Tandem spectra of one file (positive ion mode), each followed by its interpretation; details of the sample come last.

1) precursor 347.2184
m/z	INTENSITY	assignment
57.070	4	C4H9+
69.070	4	C5H9+
71.085	4	C5H11+
81.070	5	C6H9+
83.085	3	C6H11+
91.054	3	C7H7+
93.070	4	C7H9+
95.085	6	C7H11+
107.085	4	C8H11+
109.101	7	C8H13+
113.059	4	C6H9O2+
119.049	5	C8H7O+
121.101	5	C9H13+
123.080	3	C8H11O+
133.065	25	C9H9O+
149.059	14	C9H9O2+
150.063	4
163.075	19	C10H11O2+
164.079	5
211.206	7	C14H27O+
329.248	3
347.219	100	C19H32NaO4+ (precursor)
Result: Likely formula C19H32O4 ([M+Na]+, ion C19H32NaO4+). (p = 0.91). It comes off at 379 s.

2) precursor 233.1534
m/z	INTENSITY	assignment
55.054	8	C4H7+
57.070	2
69.070	97	C5H9+
70.073	2
83.085	4	C6H11+
105.033	62	C7H5O+
106.037	2
111.117	100	C8H15+
112.120	4
123.044	3
193.122	1
233.153	4	C15H21O2+ (precursor)
Result: Ion formula C15H21O2+; adduct and structure open. Class: Benzene and substituted derivatives. (p = 1.00). It comes off at 382 s.

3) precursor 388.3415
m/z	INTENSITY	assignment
56.050	2
57.070	6	C4H9+
71.085	5	C5H11+
74.060	4	C3H8NO+
85.101	3	C6H13+
88.076	3	C4H10NO+
100.076	3	C5H10NO+
102.055	2
102.091	1
118.086	64	C5H12NO2+
119.090	2
120.065	1
146.081	9	C6H12NO3+
164.091	30	C6H14NO4+
165.095	1
269.247	1
298.310	2
344.315	4	C20H42NO3+
388.341	100	C22H46NO4+ (precursor)
Result: Ion formula C22H46NO4+; adduct and structure open. Class: Carboxylic acids and derivatives. (p = 0.99). It comes off at 383 s.

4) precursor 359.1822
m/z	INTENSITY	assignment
69.070	7	C5H9+
76.039	8
81.070	3	C6H9+
83.086	3	C6H11+
95.085	4	C7H11+
97.101	6	C7H13+
105.033	5	C7H5O+
107.085	3	C8H11+
109.101	2	C8H13+
111.117	16	C8H15+
125.096	8	C8H13O+
127.036	30	C4H8NaO3+
145.026	4	C7H6NaO2+
153.091	2	C9H13O2+
189.112	3	C9H17O4+
217.143	8	C11H21O4+
233.153	2	C15H21O2+
255.135	5	C15H20NaO2+
270.278	2
294.242	4
319.224	2
359.183	100	C19H28NaO5+ (precursor)
Result: Likely formula C19H28O5 ([M+Na]+, ion C19H28NaO5+). Class: Benzene and substituted derivatives. (p = 0.98). It comes off at 383 s.
Chance of each structure for C19H28O5 [M+Na]+: 0.12 CC(C)C(OC(=O)c1ccccc1)C(C)(C)COC(=O)C(C)(C)O (in silico); 0.88 other

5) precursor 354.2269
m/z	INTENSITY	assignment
55.054	4
57.070	3
69.070	39	C5H9+
71.085	2
81.070	3
83.085	4
95.085	5	C7H11+
100.076	2
105.033	24	C7H5O+
107.085	3
109.101	5	C8H13+
111.117	100	C8H15+
112.120	5
121.101	3
123.044	3
123.080	3
123.116	2
129.127	2
169.122	3
214.180	3
233.153	26	C15H21O2+
234.157	2
Result: Likely formula C19H28O5 ([M+NH4]+, ion C19H32NO5+). Class: Benzene and substituted derivatives. (p = 0.98). It comes off at 384 s.

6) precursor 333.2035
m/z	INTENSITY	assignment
57.070	7	C4H9+
69.070	4	C5H9+
71.085	4	C5H11+
81.070	6	C6H9+
83.085	5	C6H11+
91.054	4	C7H7+
93.070	6	C7H9+
95.085	11	C7H11+
105.034	10	C7H5O+
107.085	6	C8H11+
109.101	8	C8H13+
119.085	4	C9H11+
121.101	5	C9H13+
123.117	5	C9H15+
135.117	4	C10H15+
149.023	6
149.060	99	C9H9O2+
150.063	19
291.192	7
315.196	4
315.231	4
333.203	100	C18H30NaO4+ (precursor)
Result: Ion formula C18H30NaO4+; adduct and structure open. Another ion of the same compound would help confirm this. (p = 0.96). It comes off at 384 s.

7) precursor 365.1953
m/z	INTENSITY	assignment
55.055	5	C4H7+
57.070	32	C4H9+
69.070	4
71.086	3
81.070	4
83.049	4
89.060	2
93.070	2
95.085	4	C7H11+
99.080	2
99.117	2
101.060	36	C5H9O2+
107.085	2
109.101	3
121.101	3
123.080	2
149.023	100	C8H5O3+
150.026	5
167.034	8	C8H7O4+
190.050	3
237.146	2
251.125	4
Result: Likely formula C20H28O6 ([M+H]+, ion C20H29O6+). (p = 0.94). It comes off at 387 s.

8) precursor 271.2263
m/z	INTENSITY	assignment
57.070	39	C4H9+
67.054	21	C5H7+
69.070	51	C5H9+
71.049	28	C4H7O+
71.086	37	C5H11+
81.070	47	C6H9+
83.085	47	C6H11+
85.065	47	C5H9O+
95.085	53	C7H11+
97.101	47	C7H13+
99.080	40	C6H11O+
109.101	39	C8H13+
111.117	31	C8H15+
121.101	23	C9H13+
123.117	30	C9H15+
133.101	16
135.117	25	C10H15+
137.132	20	C10H17+
217.195	33
225.221	20
235.205	20	C16H27O+
271.227	100	C16H31O3+ (precursor)
Result: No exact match. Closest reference: FA 16:1 ([M+H]+ 255.2319), shifted by +15.9949 (+O). Likely C16H30O3, observed as [M+H]+. Probably an extra oxygen (hydroxylated or oxidized form); the site is not known. The link is tentative. It comes off at 393 s.

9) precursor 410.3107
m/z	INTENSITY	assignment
57.070	50	C4H9+
59.049	26	C3H7O+
69.070	13	C5H9+
71.086	47	C5H11+
81.070	16	C6H9+
83.086	14	C6H11+
85.101	48	C6H13+
87.044	25	C4H7O2+
89.060	84	C4H9O2+
95.085	19	C7H11+
103.039	100	C4H7O3+
103.075	61	C5H11O2+
109.101	17	C8H13+
111.080	13	C7H11O+
121.086	16	C5H13O3+
123.080	10	C8H11O+
131.070	11	C6H11O3+
133.086	40	C6H13O3+
149.023	19
207.122	17	C9H19O5+
253.128	18	C10H21O7+
393.276	13
Result: Likely formula C20H40O7 ([M+NH4]+, ion C20H44NO7+). (p = 0.92). It comes off at 395 s.
Chance of each structure for C20H40O7 [M+NH4]+: 0.27 2-[2-[2-[2-(2-decoxyethoxy)ethoxy]ethoxy]ethoxy]acetic acid, CCCCCCCCCCOCCOCCOCCOCCOCC(=O)O; 0.73 other

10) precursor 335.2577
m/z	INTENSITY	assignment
55.055	11	C4H7+
57.034	15	C3H5O+
57.070	28	C4H9+
67.054	40	C5H7+
69.070	15	C5H9+
71.086	31	C5H11+
79.054	16	C6H7+
81.070	51	C6H9+
83.085	13	C6H11+
85.101	29	C6H13+
89.060	100
93.070	30	C7H9+
95.085	50	C7H11+
107.085	20	C8H11+
109.101	29	C8H13+
121.101	21	C9H13+
123.117	12	C9H15+
133.086	34
135.117	12	C10H15+
151.096	14
195.122	21
335.258	94	C21H35O3+ (precursor)
Result: Ion formula C21H35O3+; adduct and structure open. (p = 0.91). It comes off at 396 s.

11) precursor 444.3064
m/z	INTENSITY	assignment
57.070	2
69.070	2
81.070	1
86.096	33	C5H12N+
95.085	2
97.101	1
98.984	2
107.085	2
109.101	1
125.096	3
155.010	5
168.138	1
183.042	7
186.149	100	C10H20NO2+
187.152	6
214.144	40	C11H20NO3+
215.147	3
299.231	1
314.196	16	C16H28NO5+
399.285	28	C21H39N2O5+
400.288	4
427.279	5	C22H39N2O6+
Result: Likely formula C22H38N2O6 ([M+NH4]+, ion C22H42N3O6+). Class: Peptidomimetics. (p = 0.98). It comes off at 398 s.
Chance of each structure for C22H38N2O6 [M+NH4]+: 0.34 Angolide, CCC(C)C1N=C(O)C(C(C)C)OC(=O)C(C(C)CC)N=C(O)C(C(C)C)OC1=O; 0.12 CC(C)C1OC(=O)C(C(C)C)N(C)C(=O)C(C(C)C)OC(=O)C(C(C)C)N(C)C1=O; 0.54 other

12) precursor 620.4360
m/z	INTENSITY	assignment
57.070	50	C4H9+
87.044	18	C4H7O2+
89.060	100	C4H9O2+
121.065	22	C8H9O+
130.086	6
131.070	9	C6H11O3+
133.086	73	C6H13O3+
147.080	12	C10H11O+
149.096	5	C10H13O+
165.091	18	C10H13O2+
175.097	4	C8H15O4+
177.112	25	C8H17O4+
191.106	5	C12H15O2+
209.117	6	C12H17O3+
221.138	5	C10H21O5+
233.190	28	C16H25O+
277.216	40	C18H29O2+
321.242	10	C20H33O3+
491.284	8	C24H43O10+
603.410	23	C32H59O10+
604.412	5
620.444	16
Result: Ion formula C32H62NO10+; adduct and structure open. (p = 1.00). It comes off at 399 s.

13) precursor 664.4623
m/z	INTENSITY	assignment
57.070	56	C4H9+
87.044	23	C4H7O2+
89.060	100	C4H9O2+
121.065	20	C8H9O+
130.086	6
131.070	8	C6H11O3+
133.086	73	C6H13O3+
147.080	11	C10H11O+
149.096	7	C10H13O+
165.091	16	C10H13O2+
167.107	5	C10H15O2+
175.096	6	C8H15O4+
177.112	25	C8H17O4+
184.073	28	C9H12O4+•
209.117	5	C12H17O3+
221.137	5	C10H21O5+
233.190	26	C16H25O+
277.216	38	C18H29O2+
321.242	7	C20H33O3+
535.311	5	C26H47O11+
647.436	18	C34H63O11+
664.470	15	C34H66NO11+ (precursor)
Result: Ion formula C34H66NO11+; adduct and structure open. (p = 1.00). It comes off at 400 s.

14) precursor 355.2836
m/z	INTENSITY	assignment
55.055	16	C4H7+
57.070	41	C4H9+
67.054	16	C5H7+
69.070	25	C5H9+
81.070	22	C6H9+
83.085	39	C6H11+
95.085	48	C7H11+
97.101	19	C7H13+
101.096	16	C6H13O+
105.033	31	C7H5O+
109.101	100	C8H13+
121.065	11	C8H9O+
121.101	13	C9H13+
123.117	30	C9H15+
127.112	14	C8H15O+
137.132	16	C10H17+
149.132	13	C11H17+
151.148	34	C11H19+
163.075	12	C10H11O2+
199.073	33
227.127	22	C12H19O4+
291.267	13	C20H35O+
Result: Likely formula C21H38O4 ([M+H]+, ion C21H39O4+). (p = 0.78). It comes off at 401 s.

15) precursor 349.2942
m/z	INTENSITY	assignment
57.070	28	C4H9+
69.070	1
71.086	23	C5H11+
73.065	3
83.085	2
85.101	21	C6H13+
87.044	1
89.060	100
90.063	2
97.101	3
99.117	3
107.070	6	C4H11O3+
113.132	1
130.086	3
133.086	34
134.089	1
151.096	5	C6H15O4+
155.179	2
177.112	7
195.123	23	C8H19O5+
243.232	2
349.295	8	C19H41O5+ (precursor)
Result: Likely formula C19H40O5 ([M+H]+, ion C19H41O5+). Class: Organooxygen compounds. (p = 0.97). It comes off at 416 s.
Chance of each structure for C19H40O5 [M+H]+: 0.30 2-[2-[2-(2-undecoxyethoxy)ethoxy]ethoxy]ethanol, CCCCCCCCCCCOCCOCCOCCOCCO; 0.06 2-[2-[2-[2-(3-methyldecoxy)ethoxy]ethoxy]ethoxy]ethanol, CCCCCCCC(C)CCOCCOCCOCCOCCO; 0.05 2-[2-[2-[2-(2-methyldecoxy)ethoxy]ethoxy]ethoxy]ethanol, CCCCCCCCC(C)COCCOCCOCCOCCO; 0.04 2-[2-[2-[2-(9-methyldecoxy)ethoxy]ethoxy]ethoxy]ethanol, CC(C)CCCCCCCCOCCOCCOCCOCCO; 0.03 2-[2-[2-[2-(4-methyldecoxy)ethoxy]ethoxy]ethoxy]ethanol, CCCCCCC(C)CCCOCCOCCOCCOCCO; 0.52 other

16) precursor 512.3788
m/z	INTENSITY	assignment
57.070	51	C4H9+
59.049	9	C3H7O+
71.086	40	C5H11+
73.065	7	C4H9O+
83.085	5	C6H11+
85.101	33	C6H13+
87.044	15	C4H7O2+
89.060	100	C4H9O2+
97.101	10	C7H13+
99.117	8	C7H15+
103.039	52	C4H7O3+
103.075	13	C5H11O2+
117.091	6	C6H13O2+
125.096	6	C8H13O+
130.086	6
131.070	5	C6H11O3+
133.086	62	C6H13O3+
147.065	6	C6H11O4+
177.112	22	C8H17O4+
189.112	7	C9H17O4+
327.201	13	C14H31O8+
495.395	18
Result: Likely formula C25H50O9 ([M+NH4]+, ion C25H54NO9+). (p = 0.94). It comes off at 416 s.
Chance of each structure for C25H50O9 [M+NH4]+: 0.46 CCCCCCCCCCCOCCOCCOCCOCCOCCOCCOCC(=O)O; 0.03 CCCCCCCCCCOCCOCCOCCOCCOCCOCCOCC(=O)OC; 0.51 other

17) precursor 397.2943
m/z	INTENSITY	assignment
57.070	36	C4H9+
69.070	6	C5H9+
71.086	67	C5H11+
85.101	39	C6H13+
89.060	85
93.070	12	C7H9+
95.085	7	C7H11+
97.101	7	C7H13+
109.101	6	C8H13+
121.065	100	C8H9O+
133.086	37
147.080	8	C10H11O+
149.023	15	C8H5O3+
165.091	61	C10H13O2+
177.112	10
209.117	16	C12H17O3+
247.205	8	C17H27O+
271.154	84	C14H23O5+
272.157	8
291.231	8	C19H31O2+
309.279	15	C20H37O2+
397.295	14	C23H41O5+ (precursor)
Result: Likely formula C23H40O5 ([M+H]+, ion C23H41O5+). (p = 0.98). It comes off at 428 s.
Chance of each structure for C23H40O5 [M+H]+: 0.29 nonoxynol 4, CCCCCCCCCc1ccc(OCCOCCOCCOCCO)cc1; 0.12 CCCCCCC(C)(C)c1ccc(OCCOCCOCCOCCO)cc1; 0.59 other

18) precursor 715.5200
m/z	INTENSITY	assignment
57.034	13	C3H5O+
57.070	27	C4H9+
59.049	7	C3H7O+
69.070	3
71.086	25	C5H11+
73.065	10	C4H9O+
83.085	5	C6H11+
85.101	19	C6H13+
87.044	12	C4H7O2+
89.060	100	C4H9O2+
95.086	3
97.101	7	C7H13+
99.080	4	C6H11O+
99.117	4
117.091	10	C6H13O2+
125.096	4
130.086	7
133.086	51	C6H13O3+
157.122	7	C9H17O2+
177.112	16	C8H17O4+
227.127	4
257.247	4
Result: Ion formula C36H75O13+; adduct and structure open. (p = 0.97). It comes off at 433 s.

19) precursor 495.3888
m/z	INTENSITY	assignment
57.070	30	C4H9+
59.049	2
69.070	3
71.086	29	C5H11+
73.065	6	C4H9O+
83.085	2
85.101	21	C6H13+
87.044	4
89.060	100	C4H9O2+
90.063	2
97.101	4	C7H13+
99.117	3
107.070	3
111.117	3
117.091	4	C6H13O2+
130.086	7
133.086	48	C6H13O3+
169.195	2
177.112	13	C8H17O4+
257.247	3
283.174	2
327.201	3
Result: Ion formula C26H55O8+; adduct and structure open. (p = 0.99). It comes off at 438 s.

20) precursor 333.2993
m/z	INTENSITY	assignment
57.070	79	C4H9+
58.065	6
69.070	4	C5H9+
71.086	81	C5H11+
81.070	3
83.085	3
85.101	53	C6H13+
87.044	8	C4H7O2+
89.060	100
91.054	23	C7H7+
92.057	3
95.086	5	C7H11+
99.117	5	C7H15+
107.070	7	C4H11O3+
109.101	4	C8H13+
113.132	3
130.086	8
133.086	20
149.060	3
150.063	3
151.096	66	C6H15O4+
240.268	12
Result: Ion formula C19H41O4+; adduct and structure open. Class: Organooxygen compounds. (p = 1.00). It comes off at 443 s.

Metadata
Source given for the study: built environment
Mass spectrometer: Q Exactive
Preparation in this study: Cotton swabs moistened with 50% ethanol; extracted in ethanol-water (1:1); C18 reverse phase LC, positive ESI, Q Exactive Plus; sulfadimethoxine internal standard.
Surface location: floor_by_exit
Extract: 50% ethanol
Material: cloth surface swab
Method: C18 positive ESI Q Exactive Plus
Setting: research building
Title: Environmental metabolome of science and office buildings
